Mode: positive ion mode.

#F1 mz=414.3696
105.0991   4 / 113.0690   16 (C5H9N2O+) / 114.0537   17 (C5H8NO2+) / 130.0955   3 / 131.0801   30 (C5H11N2O2+) / 310.3109   100 (C20H40NO+) / 311.3132   37 / 354.3375   22 (C22H44NO2+ (loss of CH4N2O)) / 355.3414   4 / 371.3658   18 (C22H47N2O2+ (loss of HNCO)) /
372.3698   4
Interpretation: C23H48N3O3+; most likely C23H47N3O3 as [M+H]+. No structure assigned. (p = 0.95). Retention 9.3 min.
Structure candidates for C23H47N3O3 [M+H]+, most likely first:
0.48 N-[2-[carbamoyl(2-hydroxyethyl)amino]ethyl]octadecanamide, CCCCCCCCCCCCCCCCCC(=O)NCCN(CCO)C(N)=O
0.52 other

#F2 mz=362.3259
212.2367   100 (C14H30N+) / 213.2397   19 / 226.2185   3 / 256.2632   3 / 362.3275   34 (C20H44NO4+ (precursor))
Interpretation: The ion is C20H44NO4+. Possibly formed in the source. (p = 0.96). Retention 6.5 min.

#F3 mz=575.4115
215.1279   2 (C11H19O4+) / 255.2301   7 (C16H31O2+) / 283.2621   2 (C18H35O2+) / 541.3465   3 / 573.4221   2 / 575.4106   100 (C29H60NaO9+ (precursor))
Interpretation: C29H60NaO9+; most likely C29H60O9 as [M+Na]+. No structure assigned. Class: Organooxygen compounds. Another ion of the same compound would help confirm this. (p = 0.91). Retention 8.8 min.

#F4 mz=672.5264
117.0908   16 (C6H13O2+) / 127.1458   8 / 133.0853   100 / 134.0850   12 / 141.1643   7 (C10H21+) / 161.1151   8 / 175.0969   8 (C8H15O4+) / 177.1118   80 / 178.1158   12 / 197.2255   18 (C14H29+) /
221.1378   20 (C10H21O5+) / 241.2528   13 (C16H33O+) / 265.1644   16 (C12H25O6+) / 285.2787   27 (C18H37O2+) / 327.2013   7 (C14H31O8+) / 329.3048   30 (C20H41O3+) / 330.3082   8 / 391.3491   7 / 459.2791   14 (C20H43O11+) / 655.5018   34 (C34H71O11+ (loss of NH3)) /
656.4960   23 (C33H70NO11+ (loss of CH4)) / 672.5236   41 (C34H74NO11+ (precursor))
Interpretation: The ion is C34H74NO11+. Class: Organooxygen compounds. (p = 0.99). Retention 9.5 min.

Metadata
Study organism: Homo sapiens
Acquired on: maXis
This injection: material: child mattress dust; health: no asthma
Study: Mattress Dust
